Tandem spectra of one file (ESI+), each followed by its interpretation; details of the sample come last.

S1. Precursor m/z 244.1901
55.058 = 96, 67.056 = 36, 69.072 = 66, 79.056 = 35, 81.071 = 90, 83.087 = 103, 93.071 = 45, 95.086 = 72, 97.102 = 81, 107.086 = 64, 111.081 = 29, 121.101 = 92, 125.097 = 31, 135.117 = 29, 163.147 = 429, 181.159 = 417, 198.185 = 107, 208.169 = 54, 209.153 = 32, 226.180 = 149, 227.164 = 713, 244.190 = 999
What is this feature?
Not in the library, but it fragments like Brassylic acid (O=C(O)CCCCCCCCCCCC(=O)O) offset by -0.9840 = +HN -O. (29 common, 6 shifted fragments) Likely C13H25NO3, observed as [M+H]+. The scaffold is a hypothesis. Retention time: 3.3 min.
Assigned peaks: 244.190 precursor; 227.164 C13H23O3+ loss of NH3; 226.180 C13H24NO2+ loss of H2O; 209.153 C13H21O2+ loss of H2O + NH3; 208.169 C13H22NO+ loss of 2 H2O; 198.185 C12H24NO+ loss of CH2O2; 181.159 C12H21O+ loss of CH5NO2; 163.147 C12H19+ loss of CH7NO3; 135.117 C10H15+ loss of C3H11NO3; 125.097 C8H13O+ loss of C5H13NO2; 121.101 C9H13+ loss of C4H13NO3; 111.081 C7H11O+ loss of C6H15NO2; 107.086 C8H11+ loss of C5H15NO3; 97.102 C7H13+ loss of C6H13NO3; 95.086 C7H11+ loss of C6H15NO3; 93.071 C7H9+ loss of C6H17NO3

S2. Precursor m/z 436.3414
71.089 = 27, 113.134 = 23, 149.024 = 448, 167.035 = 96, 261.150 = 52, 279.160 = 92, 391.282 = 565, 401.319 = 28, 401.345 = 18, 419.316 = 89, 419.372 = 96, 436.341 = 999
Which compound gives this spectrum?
Likely formula C26H42O4 ([M+NH4]+, ion C26H46NO4+). Class: Benzene and substituted derivatives. Retention time: 3.6 min.
Assigned peaks: 436.341 precursor; 419.316 C26H43O4+ loss of NH3; 391.282 C24H39O4+ loss of C2H7N; 279.160 C16H23O4+ loss of C10H23N; 167.035 C8H7O4+; 149.024 C8H5O3+

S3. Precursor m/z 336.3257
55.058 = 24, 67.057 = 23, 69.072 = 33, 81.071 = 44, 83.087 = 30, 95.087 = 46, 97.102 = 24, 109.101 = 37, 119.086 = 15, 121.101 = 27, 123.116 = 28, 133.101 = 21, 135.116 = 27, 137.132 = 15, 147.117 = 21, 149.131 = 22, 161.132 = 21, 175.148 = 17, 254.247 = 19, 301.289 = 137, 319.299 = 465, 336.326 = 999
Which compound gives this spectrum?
The ion is C22H42NO+. Retention time: 3.9 min.
Assigned peaks: 336.326 precursor; 319.299 C22H39O+ loss of NH3; 301.289 C22H37+ loss of H2O + NH3; 254.247 C16H32NO+ loss of C6H10; 161.132 C12H17+ loss of C10H25NO; 149.131 C11H17+ loss of C11H25NO; 147.117 C11H15+ loss of C11H27NO; 135.116 C10H15+; 133.101 C10H13+; 121.101 C9H13+; 109.101 C8H13+; 83.087 C6H11+

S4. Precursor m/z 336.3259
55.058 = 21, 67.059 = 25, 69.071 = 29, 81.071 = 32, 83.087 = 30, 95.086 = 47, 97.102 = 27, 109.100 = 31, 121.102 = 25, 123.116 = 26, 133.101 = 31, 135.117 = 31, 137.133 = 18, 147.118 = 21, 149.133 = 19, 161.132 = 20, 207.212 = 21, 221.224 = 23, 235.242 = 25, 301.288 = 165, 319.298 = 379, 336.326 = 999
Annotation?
The ion is C22H42NO+. Retention time: 4.2 min.
Assigned peaks: 336.326 precursor; 319.298 C22H39O+ loss of NH3; 301.288 C22H37+ loss of H2O + NH3; 235.242 C17H31+ loss of C5H11NO; 207.212 C15H27+ loss of C7H15NO; 161.132 C12H17+ loss of C10H25NO; 149.133 C11H17+ loss of C11H25NO; 137.133 C10H17+ loss of C12H25NO; 135.117 C10H15+; 133.101 C10H13+; 123.116 C9H15+; 109.100 C8H13+; 97.102 C7H13+; 95.086 C7H11+

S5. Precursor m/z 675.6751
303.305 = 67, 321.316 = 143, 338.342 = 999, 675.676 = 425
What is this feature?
The ion is C44H87N2O2+. Class: Fatty Acyls. Retention time: 4.6 min.
Assigned peaks: 675.676 precursor; 338.342 C22H44NO+; 321.316 C22H41O+; 303.305 C22H39+

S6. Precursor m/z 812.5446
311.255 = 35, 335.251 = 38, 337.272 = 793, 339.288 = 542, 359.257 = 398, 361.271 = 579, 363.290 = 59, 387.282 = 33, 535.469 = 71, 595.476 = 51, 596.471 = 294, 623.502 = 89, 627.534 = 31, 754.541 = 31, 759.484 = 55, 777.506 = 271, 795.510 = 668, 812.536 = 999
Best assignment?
Tentative composition C44H79NO10P+. Retention time: 4.8 min.
Assigned peaks: 812.536 precursor; 795.510 C44H76O10P+ loss of NH3; 777.506 C44H74O9P+ loss of H2O + NH3; 535.469 C34H63O4+; 363.290 C23H39O3+; 361.271 C23H37O3+; 359.257 C23H35O3+; 339.288 C21H39O3+; 337.272 C21H37O3+

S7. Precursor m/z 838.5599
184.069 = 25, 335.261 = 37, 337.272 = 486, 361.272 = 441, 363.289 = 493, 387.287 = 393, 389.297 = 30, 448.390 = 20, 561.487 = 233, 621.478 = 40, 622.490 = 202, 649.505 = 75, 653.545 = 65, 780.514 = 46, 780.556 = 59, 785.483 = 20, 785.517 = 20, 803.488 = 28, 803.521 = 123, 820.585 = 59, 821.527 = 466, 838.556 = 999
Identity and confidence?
The ion is C46H81NO10P+. Class: Glycerophospholipids. Retention time: 4.9 min.
Assigned peaks: 838.556 precursor; 821.527 C46H78O10P+ loss of NH3; 803.521 C46H76O9P+ loss of H2O + NH3; 780.514 C43H75NO9P+ loss of C3H6O; 649.505 C39H69O7+ loss of C7H12NO3P; 561.487 C36H65O4+; 448.390 C25H55NO3P+; 387.287 C25H39O3+; 363.289 C23H39O3+; 361.272 C23H37O3+; 337.272 C21H37O3+

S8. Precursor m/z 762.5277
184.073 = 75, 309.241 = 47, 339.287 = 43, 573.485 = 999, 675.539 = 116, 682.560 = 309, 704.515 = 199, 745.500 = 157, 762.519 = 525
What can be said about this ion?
Level 4: C40H77NO10P+. Retention time: 5.0 min.
Assigned peaks: 762.519 precursor; 745.500 C40H74O10P+ loss of NH3; 682.560 C40H76NO7+ loss of HPO3; 573.485 C37H65O4+ loss of C3H12NO6P; 339.287 C21H39O3+; 309.241 C19H33O3+; 184.073 C5H15NO4P+

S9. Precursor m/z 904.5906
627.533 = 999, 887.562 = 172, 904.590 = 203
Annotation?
Likely formula C47H83O13P ([M+NH4]+, ion C47H87NO13P+). Class: Glycerophospholipids. Retention time: 5.7 min.
Assigned peaks: 904.590 precursor; 887.562 C47H84O13P+ loss of NH3; 627.533 C41H71O4+

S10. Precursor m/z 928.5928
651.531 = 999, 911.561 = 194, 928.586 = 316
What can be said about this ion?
PI 40:6, C49H83O13P, [M+NH4]+; phosphatidylinositol by its class-specific fragments. Sum composition; the individual chains are not resolved. Retention time: 5.9 min.
Assigned peaks: 928.586 precursor; 911.561 C49H84O13P+ loss of NH3

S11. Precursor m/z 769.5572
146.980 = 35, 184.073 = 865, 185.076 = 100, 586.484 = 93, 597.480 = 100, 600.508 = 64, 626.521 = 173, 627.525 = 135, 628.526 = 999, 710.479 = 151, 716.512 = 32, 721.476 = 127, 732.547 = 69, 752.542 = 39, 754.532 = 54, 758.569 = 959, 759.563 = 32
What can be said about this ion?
No confident match or formula. Retention time: 6.2 min.

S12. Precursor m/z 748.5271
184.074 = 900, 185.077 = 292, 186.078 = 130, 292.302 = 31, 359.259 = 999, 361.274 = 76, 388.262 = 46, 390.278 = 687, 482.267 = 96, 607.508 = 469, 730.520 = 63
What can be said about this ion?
The ion is C43H75NO7P+. Class: Glycerophospholipids. Retention time: 6.3 min.
Assigned peaks: 730.520 C43H73NO6P+ loss of H2O; 607.508 C41H67O3+ loss of C2H8NO4P; 482.267 C25H41NO6P+; 361.274 C23H37O3+; 359.259 C23H35O3+; 184.074 C5H15NO4P+

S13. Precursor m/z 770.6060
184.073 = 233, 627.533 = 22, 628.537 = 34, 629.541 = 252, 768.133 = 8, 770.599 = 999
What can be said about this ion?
Level 3: PC O-36:3 | C44H84NO7P | [M+H]+. Retention time: 6.8 min.
Assigned peaks: 770.599 precursor; 627.533 C41H71O4+ loss of C3H14NO3P; 184.073 C5H15NO4P+

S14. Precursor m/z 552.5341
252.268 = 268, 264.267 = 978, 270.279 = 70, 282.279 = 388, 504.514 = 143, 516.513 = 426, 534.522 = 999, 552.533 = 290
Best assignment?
Lipid: Cer 18:1;O2/17:0 (C35H69NO3, [M+H]+). Retention time: 7.0 min.
Assigned peaks: 552.533 precursor; 534.522 C35H68NO2+ loss of H2O; 516.513 C35H66NO+ loss of 2 H2O; 504.514 C34H66NO+ loss of CH4O2; 282.279 C18H36NO+; 270.279 C17H36NO+; 264.267 C18H34N+; 252.268 C17H34N+

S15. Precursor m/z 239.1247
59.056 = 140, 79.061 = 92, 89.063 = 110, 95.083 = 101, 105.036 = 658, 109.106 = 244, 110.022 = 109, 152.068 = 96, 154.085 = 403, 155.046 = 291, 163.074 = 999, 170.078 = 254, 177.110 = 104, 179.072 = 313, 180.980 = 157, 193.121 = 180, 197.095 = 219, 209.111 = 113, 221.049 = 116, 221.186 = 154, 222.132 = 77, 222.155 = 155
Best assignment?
Unknown. Retention time: 7.8 min.

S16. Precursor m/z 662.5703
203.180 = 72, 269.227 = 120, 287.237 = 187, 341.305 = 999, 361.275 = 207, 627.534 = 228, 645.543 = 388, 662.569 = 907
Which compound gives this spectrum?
[M+NH4]+ of DG 18:0_20:4, C41H72O5 (rule-based lipid annotation). Retention time: 8.0 min.
Assigned peaks: 662.569 precursor; 645.543 C41H73O5+ loss of NH3; 627.534 C41H71O4+ loss of H2O + NH3; 361.275 C23H37O3+; 341.305 C21H41O3+; 287.237 C20H31O+; 269.227 C20H29+; 203.180 C15H23+

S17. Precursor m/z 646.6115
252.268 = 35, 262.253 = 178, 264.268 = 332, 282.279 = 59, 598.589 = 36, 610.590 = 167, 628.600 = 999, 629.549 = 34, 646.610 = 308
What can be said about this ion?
Cer 42:3;O2, C42H79NO3, [M+H]+; ceramide by its class-specific fragments. Retention time: 8.0 min.
Assigned peaks: 646.610 precursor; 628.600 C42H78NO2+ loss of H2O; 610.590 C42H76NO+ loss of 2 H2O; 282.279 C18H36NO+; 264.268 C18H34N+; 262.253 C18H32N+

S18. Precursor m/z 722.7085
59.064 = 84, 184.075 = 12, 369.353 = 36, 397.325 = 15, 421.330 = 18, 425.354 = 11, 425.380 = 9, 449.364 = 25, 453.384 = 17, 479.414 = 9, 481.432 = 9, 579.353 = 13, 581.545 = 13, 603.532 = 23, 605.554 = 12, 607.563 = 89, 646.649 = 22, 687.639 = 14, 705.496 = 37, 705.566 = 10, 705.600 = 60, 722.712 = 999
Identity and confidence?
No confident match or formula. Retention time: 9.1 min.

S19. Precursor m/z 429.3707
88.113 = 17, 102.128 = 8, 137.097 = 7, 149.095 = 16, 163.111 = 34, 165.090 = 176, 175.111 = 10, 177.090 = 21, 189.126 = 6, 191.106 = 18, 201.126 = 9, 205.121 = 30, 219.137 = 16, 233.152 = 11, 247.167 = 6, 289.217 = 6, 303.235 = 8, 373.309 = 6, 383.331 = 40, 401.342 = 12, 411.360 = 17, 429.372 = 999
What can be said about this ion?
The ion is best explained as C29H49O2+. Retention time: 11.5 min.
Assigned peaks: 429.372 precursor; 411.360 C29H47O+ loss of H2O; 401.342 C27H45O2+ loss of C2H4; 383.331 C27H43O+ loss of C2H6O; 233.152 C15H21O2+ loss of C14H28; 219.137 C14H19O2+; 205.121 C13H17O2+; 201.126 C14H17O+; 191.106 C12H15O2+; 177.090 C11H13O2+; 175.111 C12H15O+; 165.090 C10H13O2+; 163.111 C11H15O+

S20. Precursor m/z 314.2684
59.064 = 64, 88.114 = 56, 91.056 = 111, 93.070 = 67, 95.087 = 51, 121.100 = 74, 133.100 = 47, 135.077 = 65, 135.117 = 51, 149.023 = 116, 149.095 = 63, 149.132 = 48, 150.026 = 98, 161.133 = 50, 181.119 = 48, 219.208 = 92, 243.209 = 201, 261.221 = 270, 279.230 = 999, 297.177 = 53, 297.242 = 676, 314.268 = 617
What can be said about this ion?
Likely formula C18H32O3 ([M+NH4]+, ion C18H36NO3+). Retention time: 18.3 min.
Assigned peaks: 314.268 precursor; 297.242 C18H33O3+ loss of NH3; 279.230 C18H31O2+ loss of H2O + NH3; 261.221 C18H29O+ loss of 2 H2O + NH3; 243.209 C18H27+ loss of H9NO3; 161.133 C12H17+ loss of C6H19NO3; 149.132 C11H17+ loss of C7H19NO3; 135.117 C10H15+ loss of C8H21NO3; 133.100 C10H13+ loss of C8H23NO3; 121.100 C9H13+ loss of C9H23NO3; 93.070 C7H9+

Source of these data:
Source: Homo sapiens
Genotype: ACADM knockdown (shACADM6)
Material: cultured cells
Strain: GSC 8-11
Title: Metabolomics Workbench ST000819 - GNPS - Looking for changes in lipid levels with knock out of ACADM (shACADM) (part II)
Repository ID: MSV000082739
